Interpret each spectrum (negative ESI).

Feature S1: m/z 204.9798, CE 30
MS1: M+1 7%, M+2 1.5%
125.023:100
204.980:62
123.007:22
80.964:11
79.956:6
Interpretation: Ion C6H5O6S-, likely [M-H]- of C6H6O6S; structure open. Class: Organic sulfuric acids and derivatives. tR 1.4 min.
Peaks: 204.980: C6H5O6S- precursor; 125.023: C6H5O3-; 80.964: HO3S-
Candidates for C6H6O6S [M-H]-, with the chance of each: Pyrogallol-2-O-sulfate, O=S(=O)(O)Oc1c(O)cccc1O 6%; 4-hydroxycatechol sulfate, O=S(=O)(O)Oc1cc(O)ccc1O 6%; Pyrogallol-1-O-sulphate, O=S(=O)(O)Oc1cccc(O)c1O 4%; (3,4-dihydroxyphenyl) hydrogen sulfate, O=S(=O)(O)Oc1ccc(O)c(O)c1 (in silico) 4%; not listed 80%

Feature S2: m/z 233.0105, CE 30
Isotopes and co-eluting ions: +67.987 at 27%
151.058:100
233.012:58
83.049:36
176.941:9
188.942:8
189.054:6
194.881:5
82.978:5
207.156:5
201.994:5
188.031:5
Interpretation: Not annotated. tR 1.5 min.

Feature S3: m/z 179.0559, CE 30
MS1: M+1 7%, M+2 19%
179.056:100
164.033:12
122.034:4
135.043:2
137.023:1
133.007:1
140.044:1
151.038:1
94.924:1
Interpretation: Ion C7H7N4O2-, likely [M-H]- of C7H8N4O2; structure open. tR 1.6 min.
Peaks: 179.056: C7H7N4O2- precursor; 122.034: C5H4N3O-
Candidates for C7H8N4O2 [M-H]-, with the chance of each: Theophylline, Cn1c(=O)c2[nH]cnc2n(C)c1=O 23%; 1,9-dimethyl-7H-purine-6,8-dione, Cn1cnc2c([nH]c(=O)n2C)c1=O 8%; Paraxanthine, Cn1c(O)nc2ncn(C)c2c1=O 6%; 1,7-dimethyl-9H-purine-6,8-dione, Cn1cnc2[nH]c(=O)n(C)c2c1=O 4%; not listed 59%

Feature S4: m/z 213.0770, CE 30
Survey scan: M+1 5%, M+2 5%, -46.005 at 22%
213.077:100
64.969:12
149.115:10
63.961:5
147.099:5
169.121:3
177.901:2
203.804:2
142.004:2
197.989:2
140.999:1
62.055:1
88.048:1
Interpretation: Not annotated. tR 1.5 min.

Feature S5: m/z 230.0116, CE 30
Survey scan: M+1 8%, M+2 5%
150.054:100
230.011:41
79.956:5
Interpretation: Best structure, with high confidence: Paracetamol sulfate, CC(=O)Nc1ccc(OS(=O)(=O)O)cc1 (C8H9NO5S, [M-H]-). tR 1.5 min.
Peaks: 230.011: C8H8NO5S- precursor; 150.054: C8H8NO2- (piece *Oc1ccc(NC(C)=O)cc1)
Candidates for C8H9NO5S [M-H]-, with the chance of each: Paracetamol sulfate, CC(=O)Nc1ccc(OS(=O)(=O)O)cc1 96%; not listed 4%

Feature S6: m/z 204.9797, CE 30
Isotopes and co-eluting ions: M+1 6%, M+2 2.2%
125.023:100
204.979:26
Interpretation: Ion C6H5O6S-, likely [M-H]- of C6H6O6S; structure open. tR 1.0 min.
Peaks: 204.979: C6H5O6S- precursor; 125.023: C6H5O3-
Candidates for C6H6O6S [M-H]-, with the chance of each: O=S(=O)(O)Oc1cc(O)cc(O)c1 22%; Pyrogallol-2-O-sulfate, O=S(=O)(O)Oc1c(O)cccc1O 6%; Pyrogallol-1-O-sulphate, O=S(=O)(O)Oc1cccc(O)c1O 5%; not listed 67%

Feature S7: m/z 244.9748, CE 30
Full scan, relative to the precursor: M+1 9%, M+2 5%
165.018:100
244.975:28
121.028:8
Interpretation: Ion C8H5O7S-, likely [M-H]- of C8H6O7S; structure open. tR 1.1 min.
Peaks: 244.975: C8H5O7S- precursor; 165.018: C8H5O4-; 121.028: C7H5O2-
Candidates for C8H6O7S [M-H]-, with the chance of each: 3-sulfooxycarbonylbenzoic acid, O=C(O)c1cccc(C(=O)OS(=O)(=O)O)c1 6%; O=Cc1cc(OS(=O)(=O)O)cc(C(=O)O)c1 (in silico) 4%; 4-sulfooxycarbonylbenzoic acid, O=C(O)c1ccc(C(=O)OS(=O)(=O)O)cc1 3%; O=Cc1ccc(OS(=O)(=O)O)c(C(=O)O)c1 (in silico) 3%; not listed 84%

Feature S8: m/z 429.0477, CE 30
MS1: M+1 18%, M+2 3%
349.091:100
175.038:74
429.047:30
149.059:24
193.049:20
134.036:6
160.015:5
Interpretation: Ion C17H17O11S-, likely [M-H]- of C17H18O11S; structure open. Class: Cinnamic acids and derivatives. tR 1.4 min.
Peaks: 429.047: C17H17O11S- precursor; 349.091: C17H17O8-; 193.049: C10H9O4-; 175.038: C10H7O3-; 149.059: C9H9O2-
Candidates for C17H18O11S [M-H]-, with the chance of each: COc1cc(C=CC(=O)OC2CC3(O)CC(OC3=O)C2O)ccc1OS(=O)(=O)O (in silico) 13%; COc1cc(C=CC(=O)OC2C(O)CC3(O)CC2OC3=O)ccc1OS(=O)(=O)O (in silico) 4%; COc1cc(C=CC(=O)OC2CC(C(=O)O)=CC(O)C2OS(=O)(=O)O)ccc1O (in silico) 3%; not listed 80%

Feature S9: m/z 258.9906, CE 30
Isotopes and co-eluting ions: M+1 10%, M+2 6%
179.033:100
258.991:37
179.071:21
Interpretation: Ion C9H7O7S-, likely [M-H]- of C9H8O7S; structure open. tR 1.0 min.
Peaks: 258.991: C9H7O7S- precursor; 179.033: C9H7O4-

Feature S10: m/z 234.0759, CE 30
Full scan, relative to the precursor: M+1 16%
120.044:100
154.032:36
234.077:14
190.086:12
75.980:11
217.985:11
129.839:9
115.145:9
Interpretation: Not annotated. tR 1.5 min.

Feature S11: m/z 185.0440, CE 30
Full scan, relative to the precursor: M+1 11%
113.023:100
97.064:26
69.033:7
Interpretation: Ion C8H9O5-, likely [M-H]- of C8H10O5; structure open. tR 1.3 min.
Peaks: 113.023: C5H5O3-; 97.064: C6H9O-; 69.033: C4H5O-
Candidates for C8H10O5 [M-H]-, with the chance of each: 3-(2,6-dioxooxan-3-yl)propanoic acid, O=C(O)CCC1CCC(=O)OC1=O 11%; not listed 89%

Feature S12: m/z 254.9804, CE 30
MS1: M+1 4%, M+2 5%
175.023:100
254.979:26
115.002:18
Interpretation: Ion C6H7O9S-, likely [M-H]- of C6H8O9S; structure open. tR 1.5 min.
Peaks: 254.979: C6H7O9S- precursor; 175.023: C6H7O6-; 115.002: C4H3O4-
Candidates for C6H8O9S [M-H]-, with the chance of each: ascorbic acid 2-sulfate, O=C1OC(C(O)CO)C(O)=C1OS(=O)(=O)O 24%; Ascorbic acid 3-sulfate, O=C1OC(C(O)CO)C(OS(=O)(=O)O)=C1O 8%; not listed 68%

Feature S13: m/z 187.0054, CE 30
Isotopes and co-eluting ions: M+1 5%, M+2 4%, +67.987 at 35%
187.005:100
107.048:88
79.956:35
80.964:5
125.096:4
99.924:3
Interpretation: Ion C7H7O4S-, likely [M-H]- of C7H8O4S; structure open. Class: Organic sulfuric acids and derivatives. tR 1.1 min.
Peaks: 187.005: C7H7O4S- precursor; 107.048: C7H7O-; 80.964: HO3S-
Candidates for C7H8O4S [M-H]-, with the chance of each: p-Cresol sulfate, Cc1ccc(OS(=O)(=O)O)cc1 37%; o-cresol sulfate, Cc1ccccc1OS(=O)(=O)O 5%; not listed 58%

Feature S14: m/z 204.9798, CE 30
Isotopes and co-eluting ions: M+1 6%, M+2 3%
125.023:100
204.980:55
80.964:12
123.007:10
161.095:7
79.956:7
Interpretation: Ion C6H5O6S-, likely [M-H]- of C6H6O6S; structure open. Class: Organic sulfuric acids and derivatives. tR 1.2 min.
Peaks: 204.980: C6H5O6S- precursor; 125.023: C6H5O3-; 80.964: HO3S-
Candidates for C6H6O6S [M-H]-, with the chance of each: Pyrogallol-2-O-sulfate, O=S(=O)(O)Oc1c(O)cccc1O 6%; 4-hydroxycatechol sulfate, O=S(=O)(O)Oc1cc(O)ccc1O 6%; Pyrogallol-1-O-sulphate, O=S(=O)(O)Oc1cccc(O)c1O 4%; (3,4-dihydroxyphenyl) hydrogen sulfate, O=S(=O)(O)Oc1ccc(O)c(O)c1 (in silico) 4%; not listed 80%

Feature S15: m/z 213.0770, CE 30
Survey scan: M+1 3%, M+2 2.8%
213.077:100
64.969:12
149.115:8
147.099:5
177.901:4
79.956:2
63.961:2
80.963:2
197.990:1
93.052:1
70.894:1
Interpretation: No annotation. tR 1.4 min.

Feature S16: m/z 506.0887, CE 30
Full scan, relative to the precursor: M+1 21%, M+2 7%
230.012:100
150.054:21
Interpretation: Unassigned. tR 1.5 min.

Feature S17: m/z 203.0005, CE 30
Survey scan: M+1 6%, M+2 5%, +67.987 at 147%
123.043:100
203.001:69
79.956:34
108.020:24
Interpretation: Ion C7H7O5S-, likely [M-H]- of C7H8O5S; structure open. Class: Organic sulfuric acids and derivatives. tR 1.2 min.
Peaks: 203.001: C7H7O5S- precursor; 123.043: C7H7O2-
Candidates for C7H8O5S [M-H]-, with the chance of each: 2-Methoxyphenol sulfate, COc1ccccc1OS(=O)(=O)O 26%; 3-Methoxyphenol sulfate, COc1cccc(OS(=O)(=O)O)c1 7%; not listed 67%

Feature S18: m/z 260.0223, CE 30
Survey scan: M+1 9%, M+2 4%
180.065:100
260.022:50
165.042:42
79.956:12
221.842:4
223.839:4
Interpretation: Ion C9H10NO6S-, likely [M-H]- of C9H11NO6S; structure open. tR 1.6 min.
Peaks: 260.022: C9H10NO6S- precursor; 180.065: C9H10NO3-
Candidates for C9H11NO6S [M-H]-, with the chance of each: (4-acetamido-2-methoxyphenyl) hydrogen sulfate, COc1cc(NC(C)=O)ccc1OS(=O)(=O)O 33%; not listed 67%

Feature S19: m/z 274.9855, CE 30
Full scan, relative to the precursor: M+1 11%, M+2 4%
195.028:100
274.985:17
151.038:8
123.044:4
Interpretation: Ion C9H7O8S-, likely [M-H]- of C9H8O8S; structure open. tR 1.2 min.
Peaks: 274.985: C9H7O8S- precursor; 195.028: C9H7O5-; 151.038: C8H7O3-
Candidates for C9H8O8S [M-H]-, with the chance of each: 3-[4-hydroxy-3-(sulfooxy)phenyl]-2-oxopropanoic acid, O=C(O)C(=O)Cc1ccc(O)c(OS(=O)(=O)O)c1 13%; 3-(4,5-dihydroxy-2-sulfooxyphenyl)prop-2-enoic acid, O=C(O)C=Cc1cc(O)c(O)cc1OS(=O)(=O)O 3%; not listed 84%

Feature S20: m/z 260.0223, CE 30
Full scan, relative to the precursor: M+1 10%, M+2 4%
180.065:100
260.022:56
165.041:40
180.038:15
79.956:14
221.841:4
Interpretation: Ion C9H10NO6S-, likely [M-H]- of C9H11NO6S; structure open. tR 1.6 min.
Peaks: 260.022: C9H10NO6S- precursor; 180.065: C9H10NO3-
Candidates for C9H11NO6S [M-H]-, with the chance of each: (4-acetamido-2-methoxyphenyl) hydrogen sulfate, COc1cc(NC(C)=O)ccc1OS(=O)(=O)O 33%; not listed 67%

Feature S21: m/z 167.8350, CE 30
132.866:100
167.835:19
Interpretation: Unassigned. tR 0.9 min.

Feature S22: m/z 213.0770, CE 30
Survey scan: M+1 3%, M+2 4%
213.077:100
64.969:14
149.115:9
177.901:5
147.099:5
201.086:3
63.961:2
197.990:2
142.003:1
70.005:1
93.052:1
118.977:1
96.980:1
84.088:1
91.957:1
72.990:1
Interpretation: Unknown. tR 1.1 min.

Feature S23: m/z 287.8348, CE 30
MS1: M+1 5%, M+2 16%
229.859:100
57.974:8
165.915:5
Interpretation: No annotation. tR 1.1 min.

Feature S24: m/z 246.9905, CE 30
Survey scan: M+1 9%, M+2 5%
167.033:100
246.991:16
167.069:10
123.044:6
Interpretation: Ion C8H7O7S-, likely [M-H]- of C8H8O7S; structure open. tR 1.2 min.
Peaks: 246.991: C8H7O7S- precursor; 167.033: C8H7O4-; 123.044: C7H7O2-
Candidates for C8H8O7S [M-H]-, with the chance of each: 2-[4-hydroxy-3-(sulfooxy)phenyl]acetic acid, O=C(O)Cc1ccc(O)c(OS(=O)(=O)O)c1 12%; vanillic acid sulfateacid lactone, COc1cc(C(=O)O)ccc1OS(=O)(=O)O 7%; 4-methoxy-3-(sulfooxy)benzoic acid, COc1ccc(C(=O)O)cc1OS(=O)(=O)O 5%; not listed 76%

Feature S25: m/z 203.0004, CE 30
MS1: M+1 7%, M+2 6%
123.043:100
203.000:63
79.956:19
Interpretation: Ion C7H7O5S-, likely [M-H]- of C7H8O5S; structure open. Class: Organic sulfuric acids and derivatives. tR 0.9 min.
Peaks: 203.000: C7H7O5S- precursor; 123.043: C7H7O2-

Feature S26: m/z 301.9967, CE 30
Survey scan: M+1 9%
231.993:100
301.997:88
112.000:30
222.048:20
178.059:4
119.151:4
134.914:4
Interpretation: Not annotated. tR 0.9 min.

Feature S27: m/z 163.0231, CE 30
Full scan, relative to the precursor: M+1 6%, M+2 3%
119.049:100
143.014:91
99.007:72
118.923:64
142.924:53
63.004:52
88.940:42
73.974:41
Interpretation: Unassigned. tR 1.5 min.

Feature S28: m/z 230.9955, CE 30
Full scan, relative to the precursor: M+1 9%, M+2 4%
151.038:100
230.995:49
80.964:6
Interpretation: Ion C8H7O6S-, likely [M-H]- of C8H8O6S; structure open. tR 1.1 min.
Peaks: 230.995: C8H7O6S- precursor; 151.038: C8H7O3-; 80.964: HO3S-
Candidates for C8H8O6S [M-H]-, with the chance of each: 2-[4-(sulfooxy)phenyl]acetic acid, O=C(O)Cc1ccc(OS(=O)(=O)O)cc1 19%; 3-Hydroxyphenylaceitic acid sulfate, O=C(O)Cc1cccc(OS(=O)(=O)O)c1 4%; not listed 77%

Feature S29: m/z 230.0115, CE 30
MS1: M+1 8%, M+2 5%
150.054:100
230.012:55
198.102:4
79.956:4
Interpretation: Ion C8H8NO5S-, likely [M-H]- of C8H9NO5S; structure open. tR 1.5 min.
Peaks: 230.012: C8H8NO5S- precursor; 150.054: C8H8NO2-
Candidates for C8H9NO5S [M-H]-, with the chance of each: Paracetamol sulfate, CC(=O)Nc1ccc(OS(=O)(=O)O)cc1 32%; Benzeneacetamide-4-O-sulphate, NC(=O)Cc1ccc(OS(=O)(=O)O)cc1 6%; not listed 62%

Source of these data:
MS platform: Thermo Q Exactive Plus Orbitrap
Method: HILIC, negative mode
Run type: pooled QC
Run details: material: Jejunum
Dataset: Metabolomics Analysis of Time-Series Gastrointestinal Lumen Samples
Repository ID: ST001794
